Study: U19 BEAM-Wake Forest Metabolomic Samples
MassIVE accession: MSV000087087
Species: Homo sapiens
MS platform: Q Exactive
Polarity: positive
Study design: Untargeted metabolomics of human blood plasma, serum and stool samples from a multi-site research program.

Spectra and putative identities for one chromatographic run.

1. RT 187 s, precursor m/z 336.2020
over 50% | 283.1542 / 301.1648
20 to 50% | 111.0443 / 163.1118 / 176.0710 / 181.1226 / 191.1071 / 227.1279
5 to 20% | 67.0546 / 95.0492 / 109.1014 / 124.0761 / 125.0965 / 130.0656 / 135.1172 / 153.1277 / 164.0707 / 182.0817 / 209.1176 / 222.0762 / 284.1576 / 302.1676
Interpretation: The ion is C15H30NO7+. (p = 0.96).
Assigned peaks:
301.1648: C15H25O6+ loss of H2O + NH3
283.1542: C15H23O5+ loss of 2 H2O + NH3
227.1279: C12H19O4+
209.1176: C12H17O3+
191.1071: C12H15O2+
182.0817: C9H12NO3+
181.1226: C11H17O2+
176.0710: C10H10NO2+
164.0707: C9H10NO2+
163.1118: C11H15O+
153.1277: C10H17O+
135.1172: C10H15+
125.0965: C8H13O+
111.0443: C6H7O2+
109.1014: C8H13+
95.0492: C6H7O+
67.0546: C5H7+

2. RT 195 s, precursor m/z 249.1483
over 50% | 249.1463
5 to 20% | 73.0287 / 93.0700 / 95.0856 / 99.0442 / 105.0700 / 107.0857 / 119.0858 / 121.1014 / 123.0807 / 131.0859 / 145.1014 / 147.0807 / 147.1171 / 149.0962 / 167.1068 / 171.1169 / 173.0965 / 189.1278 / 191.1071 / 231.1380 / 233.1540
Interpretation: No annotation.

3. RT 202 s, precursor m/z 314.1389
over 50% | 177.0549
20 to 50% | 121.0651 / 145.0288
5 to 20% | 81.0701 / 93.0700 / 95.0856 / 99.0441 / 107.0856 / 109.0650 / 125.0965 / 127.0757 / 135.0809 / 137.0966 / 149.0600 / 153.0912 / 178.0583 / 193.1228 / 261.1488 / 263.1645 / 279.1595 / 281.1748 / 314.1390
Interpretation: The ion is C18H20NO4+. (p = 1.00).
Assigned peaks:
314.1390: C18H20NO4+ precursor
193.1228: C12H17O2+
177.0549: C10H9O3+
153.0912: C9H13O2+
149.0600: C9H9O2+
145.0288: C9H5O2+
137.0966: C9H13O+
135.0809: C9H11O+
127.0757: C7H11O2+
125.0965: C8H13O+
121.0651: C8H9O+
109.0650: C7H9O+
107.0856: C8H11+
99.0441: C5H7O2+
95.0856: C7H11+
93.0700: C7H9+
81.0701: C6H9+

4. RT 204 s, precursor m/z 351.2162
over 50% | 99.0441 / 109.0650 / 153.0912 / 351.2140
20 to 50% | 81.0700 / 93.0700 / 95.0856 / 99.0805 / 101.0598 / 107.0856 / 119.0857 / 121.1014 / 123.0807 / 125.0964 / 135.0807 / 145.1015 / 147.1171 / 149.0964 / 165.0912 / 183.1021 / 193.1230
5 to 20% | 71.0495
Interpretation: Unknown.

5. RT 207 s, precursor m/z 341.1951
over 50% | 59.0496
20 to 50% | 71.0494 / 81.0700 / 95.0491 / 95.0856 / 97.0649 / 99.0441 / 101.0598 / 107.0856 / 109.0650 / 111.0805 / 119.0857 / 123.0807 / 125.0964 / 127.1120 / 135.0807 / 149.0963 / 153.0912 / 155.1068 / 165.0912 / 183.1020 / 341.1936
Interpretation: The ion is C18H29O6+. (p = 0.98).
Assigned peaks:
341.1936: C18H29O6+ precursor
183.1020: C10H15O3+
165.0912: C10H13O2+
155.1068: C9H15O2+
153.0912: C9H13O2+
149.0963: C10H13O+
135.0807: C9H11O+
127.1120: C8H15O+
125.0964: C8H13O+
123.0807: C8H11O+
119.0857: C9H11+
111.0805: C7H11O+
109.0650: C7H9O+
107.0856: C8H11+
101.0598: C5H9O2+
99.0441: C5H7O2+
97.0649: C6H9O+
95.0856: C7H11+
95.0491: C6H7O+
81.0700: C6H9+
71.0494: C4H7O+
59.0496: C3H7O+

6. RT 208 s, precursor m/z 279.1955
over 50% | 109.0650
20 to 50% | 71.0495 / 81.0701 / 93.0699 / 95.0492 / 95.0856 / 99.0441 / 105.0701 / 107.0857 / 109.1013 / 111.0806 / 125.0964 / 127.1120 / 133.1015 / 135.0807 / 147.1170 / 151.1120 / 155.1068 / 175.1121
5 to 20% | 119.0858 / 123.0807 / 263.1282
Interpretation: The ion is C17H27O3+. (p = 0.99).
Assigned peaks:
175.1121: C12H15O+
155.1068: C9H15O2+
151.1120: C10H15O+
147.1170: C11H15+
135.0807: C9H11O+
133.1015: C10H13+
127.1120: C8H15O+
125.0964: C8H13O+
123.0807: C8H11O+
119.0858: C9H11+
111.0806: C7H11O+
109.1013: C8H13+
109.0650: C7H9O+
107.0857: C8H11+
105.0701: C8H9+
99.0441: C5H7O2+
95.0856: C7H11+
95.0492: C6H7O+
93.0699: C7H9+
81.0701: C6H9+
71.0495: C4H7O+

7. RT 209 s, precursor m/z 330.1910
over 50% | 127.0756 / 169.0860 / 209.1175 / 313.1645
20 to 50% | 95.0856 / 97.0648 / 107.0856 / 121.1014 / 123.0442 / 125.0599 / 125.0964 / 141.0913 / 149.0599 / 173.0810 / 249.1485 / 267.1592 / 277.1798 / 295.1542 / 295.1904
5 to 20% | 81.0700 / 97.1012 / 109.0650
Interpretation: C16H28NO6+; most likely C16H24O6 as [M+NH4]+. No structure assigned. (p = 0.90).
Assigned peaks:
313.1645: C16H25O6+ loss of NH3
295.1542: C16H23O5+ loss of H2O + NH3
267.1592: C15H23O4+ loss of CH5NO2
249.1485: C15H21O3+ loss of CH7NO3
209.1175: C12H17O3+
173.0810: C8H13O4+
169.0860: C9H13O3+
149.0599: C9H9O2+
141.0913: C8H13O2+
127.0756: C7H11O2+
125.0964: C8H13O+
125.0599: C7H9O2+
123.0442: C7H7O2+
121.1014: C9H13+
109.0650: C7H9O+
107.0856: C8H11+
97.1012: C7H13+
97.0648: C6H9O+
95.0856: C7H11+
81.0700: C6H9+

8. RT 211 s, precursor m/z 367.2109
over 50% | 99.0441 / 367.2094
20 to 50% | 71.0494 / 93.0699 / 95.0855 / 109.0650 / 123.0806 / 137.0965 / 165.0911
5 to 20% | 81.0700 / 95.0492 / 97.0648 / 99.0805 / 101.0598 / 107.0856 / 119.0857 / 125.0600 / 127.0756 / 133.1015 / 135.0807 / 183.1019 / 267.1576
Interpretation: Not annotated.

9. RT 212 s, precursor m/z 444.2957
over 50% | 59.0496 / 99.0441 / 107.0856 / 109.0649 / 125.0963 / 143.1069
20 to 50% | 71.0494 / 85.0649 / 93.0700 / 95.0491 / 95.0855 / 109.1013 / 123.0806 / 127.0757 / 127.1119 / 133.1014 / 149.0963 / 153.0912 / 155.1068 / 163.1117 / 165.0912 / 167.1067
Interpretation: The ion is C23H42NO7+. (p = 0.98).
Assigned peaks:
167.1067: C10H15O2+
165.0912: C10H13O2+
163.1117: C11H15O+
155.1068: C9H15O2+
153.0912: C9H13O2+
149.0963: C10H13O+
143.1069: C8H15O2+
133.1014: C10H13+
127.1119: C8H15O+
127.0757: C7H11O2+
125.0963: C8H13O+
123.0806: C8H11O+
109.1013: C8H13+
109.0649: C7H9O+
107.0856: C8H11+
99.0441: C5H7O2+
95.0855: C7H11+
95.0491: C6H7O+
93.0700: C7H9+
85.0649: C5H9O+
71.0494: C4H7O+
59.0496: C3H7O+

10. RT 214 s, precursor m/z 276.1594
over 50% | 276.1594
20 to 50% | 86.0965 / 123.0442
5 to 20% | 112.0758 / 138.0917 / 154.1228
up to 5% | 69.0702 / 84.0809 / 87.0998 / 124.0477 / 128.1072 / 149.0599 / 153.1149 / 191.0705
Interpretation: Level 3: related to the [M+H]+ ion of Piperanine, O=C(C=CCCc1ccc2c(c1)OCO2)N1CCCCC1, with -C (-12.0000 Da). Ion C16H22NO3+, neutral C16H21NO3. Treat the relationship as a lead only.
Assigned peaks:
276.1594: C16H22NO3+ precursor
191.0705: C11H11O3+ loss of C5H11N
154.1228: C9H16NO+
149.0599: C9H9O2+
138.0917: C8H12NO+
128.1072: C7H14NO+
123.0442: C7H7O2+
112.0758: C6H10NO+
86.0965: C5H12N+
84.0809: C5H10N+
69.0702: C5H9+

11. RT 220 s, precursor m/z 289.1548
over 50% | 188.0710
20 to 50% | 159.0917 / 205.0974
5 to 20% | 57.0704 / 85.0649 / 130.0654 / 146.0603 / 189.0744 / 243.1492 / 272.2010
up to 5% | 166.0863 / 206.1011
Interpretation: Tentative: Trp-C5:0 (C16H20N2O3, [M+H]+), CCCCC(=O)NC(Cc1c[nH]c2ccccc12)C(=O)O, or a close isomer.
Assigned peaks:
243.1492: C15H19N2O+ loss of CH2O2
205.0974: C11H13N2O2+ loss of C5H8O
188.0710: C11H10NO2+
159.0917: C10H11N2+
146.0603: C9H8NO+
130.0654: C9H8N+
85.0649: C5H9O+
57.0704: C4H9+

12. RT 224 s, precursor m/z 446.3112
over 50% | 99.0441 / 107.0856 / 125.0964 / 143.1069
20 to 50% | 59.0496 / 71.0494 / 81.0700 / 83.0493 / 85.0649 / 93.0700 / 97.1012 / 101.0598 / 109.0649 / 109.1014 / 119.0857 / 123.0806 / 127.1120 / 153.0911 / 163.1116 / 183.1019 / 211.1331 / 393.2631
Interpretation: C23H44NO7+; most likely C23H40O7 as [M+NH4]+. No structure assigned. (p = 0.92).
Assigned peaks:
393.2631: C23H37O5+ loss of 2 H2O + NH3
211.1331: C12H19O3+
183.1019: C10H15O3+
163.1116: C11H15O+
153.0911: C9H13O2+
143.1069: C8H15O2+
127.1120: C8H15O+
125.0964: C8H13O+
123.0806: C8H11O+
119.0857: C9H11+
109.1014: C8H13+
109.0649: C7H9O+
107.0856: C8H11+
101.0598: C5H9O2+
99.0441: C5H7O2+
97.1012: C7H13+
93.0700: C7H9+
85.0649: C5H9O+
83.0493: C5H7O+
81.0700: C6H9+
71.0494: C4H7O+
59.0496: C3H7O+

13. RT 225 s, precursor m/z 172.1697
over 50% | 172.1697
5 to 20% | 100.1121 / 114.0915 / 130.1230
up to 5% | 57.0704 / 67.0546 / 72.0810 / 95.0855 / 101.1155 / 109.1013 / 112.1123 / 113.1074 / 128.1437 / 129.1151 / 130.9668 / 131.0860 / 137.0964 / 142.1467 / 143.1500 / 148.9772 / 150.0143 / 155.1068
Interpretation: The ion is C10H22NO+. (p = 1.00).
Assigned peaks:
172.1697: C10H22NO+ precursor
130.1230: C7H16NO+ loss of C3H6
128.1437: C8H18N+ loss of C2H4O
114.0915: C6H12NO+ loss of C4H10
112.1123: C7H14N+ loss of C3H8O
109.1013: C8H13+ loss of C2H9NO
100.1121: C6H14N+ loss of C4H8O
95.0855: C7H11+ loss of C3H11NO
72.0810: C4H10N+
67.0546: C5H7+
57.0704: C4H9+

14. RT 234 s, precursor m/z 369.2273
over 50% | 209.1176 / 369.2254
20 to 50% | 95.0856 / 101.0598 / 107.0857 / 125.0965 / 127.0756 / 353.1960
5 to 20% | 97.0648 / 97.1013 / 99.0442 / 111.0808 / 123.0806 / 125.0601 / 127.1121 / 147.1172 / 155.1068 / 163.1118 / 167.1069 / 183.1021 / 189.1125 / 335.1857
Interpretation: No confident match or formula.

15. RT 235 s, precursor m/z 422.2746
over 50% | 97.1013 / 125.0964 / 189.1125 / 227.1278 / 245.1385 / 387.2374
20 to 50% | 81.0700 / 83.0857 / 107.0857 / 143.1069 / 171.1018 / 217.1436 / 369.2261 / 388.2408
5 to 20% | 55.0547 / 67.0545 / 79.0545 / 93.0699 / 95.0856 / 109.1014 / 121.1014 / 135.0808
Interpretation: C20H40NO8+; most likely C20H36O8 as [M+NH4]+. No structure assigned. (p = 0.98).
Assigned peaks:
387.2374: C20H35O7+ loss of H2O + NH3
245.1385: C12H21O5+
227.1278: C12H19O4+
217.1436: C11H21O4+
189.1125: C9H17O4+
171.1018: C9H15O3+
143.1069: C8H15O2+
135.0808: C9H11O+
125.0964: C8H13O+
121.1014: C9H13+
109.1014: C8H13+
107.0857: C8H11+
97.1013: C7H13+
95.0856: C7H11+
93.0699: C7H9+
83.0857: C6H11+
81.0700: C6H9+
79.0545: C6H7+
67.0545: C5H7+
55.0547: C4H7+

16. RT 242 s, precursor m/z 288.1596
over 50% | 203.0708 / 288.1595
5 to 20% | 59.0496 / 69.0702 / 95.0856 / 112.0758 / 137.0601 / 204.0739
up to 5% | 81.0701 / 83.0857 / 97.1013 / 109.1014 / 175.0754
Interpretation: The ion is C17H22NO3+. (p = 0.99).
Assigned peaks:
288.1595: C17H22NO3+ precursor
203.0708: C12H11O3+ loss of C5H11N
175.0754: C11H11O2+
137.0601: C8H9O2+
112.0758: C6H10NO+
109.1014: C8H13+
97.1013: C7H13+
95.0856: C7H11+
83.0857: C6H11+
81.0701: C6H9+
69.0702: C5H9+
59.0496: C3H7O+

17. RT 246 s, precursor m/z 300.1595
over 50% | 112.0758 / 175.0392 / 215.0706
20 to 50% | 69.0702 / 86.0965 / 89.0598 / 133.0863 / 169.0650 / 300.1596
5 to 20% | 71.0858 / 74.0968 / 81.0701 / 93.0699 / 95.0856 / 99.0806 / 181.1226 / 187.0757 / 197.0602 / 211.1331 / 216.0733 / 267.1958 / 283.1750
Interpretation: C18H22NO3+; most likely C18H21NO3 as [M+H]+. No structure assigned. (p = 0.94).
Assigned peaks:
300.1596: C18H22NO3+ precursor
215.0706: C13H11O3+ loss of C5H11N
211.1331: C12H19O3+ loss of C6H3N
197.0602: C13H9O2+
187.0757: C12H11O2+
181.1226: C11H17O2+
175.0392: C10H7O3+
169.0650: C12H9O+
112.0758: C6H10NO+
99.0806: C6H11O+
95.0856: C7H11+
93.0699: C7H9+
86.0965: C5H12N+
81.0701: C6H9+
74.0968: C4H12N+
71.0858: C5H11+
69.0702: C5H9+
Chance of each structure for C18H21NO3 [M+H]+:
49% O=C(C=CC=CC=Cc1ccc(O)c(O)c1)N1CCCCC1
51% other

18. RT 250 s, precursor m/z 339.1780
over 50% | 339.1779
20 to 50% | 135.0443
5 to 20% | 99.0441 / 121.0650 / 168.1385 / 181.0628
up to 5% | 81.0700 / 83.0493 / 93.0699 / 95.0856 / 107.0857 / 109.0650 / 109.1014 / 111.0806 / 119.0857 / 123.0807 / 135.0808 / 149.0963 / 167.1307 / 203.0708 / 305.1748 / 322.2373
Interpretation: C16H28NaO6+; most likely C16H28O6 as [M+Na]+. No structure assigned. This ion alone may not settle the call. (p = 0.92).
Assigned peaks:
339.1779: C16H28NaO6+ precursor
149.0963: C10H13O+
135.0808: C9H11O+
135.0443: C8H7O2+
123.0807: C8H11O+
121.0650: C8H9O+
119.0857: C9H11+
111.0806: C7H11O+
109.1014: C8H13+
109.0650: C7H9O+
107.0857: C8H11+
99.0441: C5H7O2+
95.0856: C7H11+
93.0699: C7H9+
83.0493: C5H7O+
81.0700: C6H9+

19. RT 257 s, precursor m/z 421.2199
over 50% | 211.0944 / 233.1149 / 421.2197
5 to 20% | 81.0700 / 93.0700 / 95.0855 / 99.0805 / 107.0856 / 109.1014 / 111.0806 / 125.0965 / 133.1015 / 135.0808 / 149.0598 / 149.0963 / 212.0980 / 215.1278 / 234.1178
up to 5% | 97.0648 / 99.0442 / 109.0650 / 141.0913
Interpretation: C21H34NaO7+; most likely C21H34O7 as [M+Na]+. No structure assigned. (p = 0.91).
Assigned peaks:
421.2197: C21H34NaO7+ precursor
233.1149: C12H18NaO3+
215.1278: C11H19O4+
211.0944: C9H16NaO4+
149.0963: C10H13O+
149.0598: C9H9O2+
141.0913: C8H13O2+
135.0808: C9H11O+
133.1015: C10H13+
125.0965: C8H13O+
111.0806: C7H11O+
109.1014: C8H13+
109.0650: C7H9O+
107.0856: C8H11+
99.0805: C6H11O+
99.0442: C5H7O2+
97.0648: C6H9O+
95.0855: C7H11+
93.0700: C7H9+
81.0700: C6H9+

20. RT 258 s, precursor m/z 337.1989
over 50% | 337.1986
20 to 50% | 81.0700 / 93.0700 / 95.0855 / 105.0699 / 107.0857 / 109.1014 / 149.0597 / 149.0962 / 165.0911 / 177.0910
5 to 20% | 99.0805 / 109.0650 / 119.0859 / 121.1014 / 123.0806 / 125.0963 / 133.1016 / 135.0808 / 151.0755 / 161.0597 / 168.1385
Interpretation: The ion is C17H30NaO5+. This ion alone may not settle the call. (p = 0.93).
Assigned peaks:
337.1986: C17H30NaO5+ precursor
177.0910: C11H13O2+
165.0911: C10H13O2+
161.0597: C10H9O2+
151.0755: C9H11O2+
149.0962: C10H13O+
149.0597: C9H9O2+
135.0808: C9H11O+
133.1016: C10H13+
125.0963: C8H13O+
123.0806: C8H11O+
121.1014: C9H13+
119.0859: C9H11+
109.1014: C8H13+
109.0650: C7H9O+
107.0857: C8H11+
105.0699: C8H9+
99.0805: C6H11O+
95.0855: C7H11+
93.0700: C7H9+
81.0700: C6H9+

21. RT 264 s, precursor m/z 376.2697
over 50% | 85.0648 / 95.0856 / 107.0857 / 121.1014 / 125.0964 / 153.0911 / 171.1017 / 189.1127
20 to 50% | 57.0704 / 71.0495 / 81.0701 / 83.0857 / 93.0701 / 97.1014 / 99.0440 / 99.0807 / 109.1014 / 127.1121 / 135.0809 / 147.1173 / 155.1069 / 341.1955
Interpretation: The ion is C19H38NO6+. This ion alone may not settle the call. (p = 0.97).
Assigned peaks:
189.1127: C9H17O4+
171.1017: C9H15O3+
155.1069: C9H15O2+
153.0911: C9H13O2+
147.1173: C11H15+
135.0809: C9H11O+
127.1121: C8H15O+
125.0964: C8H13O+
121.1014: C9H13+
109.1014: C8H13+
107.0857: C8H11+
99.0807: C6H11O+
99.0440: C5H7O2+
97.1014: C7H13+
95.0856: C7H11+
93.0701: C7H9+
85.0648: C5H9O+
83.0857: C6H11+
81.0701: C6H9+
71.0495: C4H7O+
57.0704: C4H9+

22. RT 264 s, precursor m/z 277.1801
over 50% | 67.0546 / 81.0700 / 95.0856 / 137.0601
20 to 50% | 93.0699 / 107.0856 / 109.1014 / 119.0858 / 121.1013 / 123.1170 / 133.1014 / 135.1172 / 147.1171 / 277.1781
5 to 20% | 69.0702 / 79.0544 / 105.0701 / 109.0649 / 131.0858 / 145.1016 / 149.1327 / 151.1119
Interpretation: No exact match. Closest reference: 4,4a-Dimethyl-6-prop-1-en-2-yl-1,3,4,5,6,7-hexahydronaphthalen-2-one, C=C(C)C1CC=C2CC(=O)CC(C)C2(C)C1 ([M+H]+ 219.1743), shifted by +58.0055 (+C2H2O2). That gives C17H24O3 ([M+H]+). Treat the relationship as a lead only.
Assigned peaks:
277.1781: C17H25O3+ precursor
149.1327: C11H17+
145.1016: C11H13+
137.0601: C8H9O2+
135.1172: C10H15+
133.1014: C10H13+
131.0858: C10H11+
123.1170: C9H15+
121.1013: C9H13+
119.0858: C9H11+
109.1014: C8H13+
109.0649: C7H9O+
107.0856: C8H11+
105.0701: C8H9+
95.0856: C7H11+
93.0699: C7H9+
81.0700: C6H9+
79.0544: C6H7+
69.0702: C5H9+
67.0546: C5H7+

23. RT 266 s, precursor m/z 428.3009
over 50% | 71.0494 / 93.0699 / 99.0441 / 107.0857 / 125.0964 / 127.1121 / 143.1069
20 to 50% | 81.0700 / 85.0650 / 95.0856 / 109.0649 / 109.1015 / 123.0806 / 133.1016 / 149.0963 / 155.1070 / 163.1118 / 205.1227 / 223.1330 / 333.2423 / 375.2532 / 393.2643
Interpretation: Tentative composition C23H42NO6+. (p = 0.88).
Assigned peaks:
393.2643: C23H37O5+ loss of H2O + NH3
375.2532: C23H35O4+ loss of 2 H2O + NH3
333.2423: C21H33O3+ loss of C2H9NO3
223.1330: C13H19O3+
205.1227: C13H17O2+
163.1118: C11H15O+
155.1070: C9H15O2+
149.0963: C10H13O+
143.1069: C8H15O2+
133.1016: C10H13+
127.1121: C8H15O+
125.0964: C8H13O+
123.0806: C8H11O+
109.1015: C8H13+
109.0649: C7H9O+
107.0857: C8H11+
99.0441: C5H7O2+
95.0856: C7H11+
93.0699: C7H9+
85.0650: C5H9O+
81.0700: C6H9+
71.0494: C4H7O+

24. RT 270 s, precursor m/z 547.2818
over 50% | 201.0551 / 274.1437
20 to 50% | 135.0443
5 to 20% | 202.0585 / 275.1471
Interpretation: The ion is C32H39N2O6+. Likely class: Benzodioxoles. (p = 0.98).
Assigned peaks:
274.1437: C16H20NO3+
201.0551: C12H9O3+
135.0443: C8H7O2+

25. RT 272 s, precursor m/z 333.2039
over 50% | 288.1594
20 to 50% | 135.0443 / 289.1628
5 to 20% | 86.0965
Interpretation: No confident match or formula.
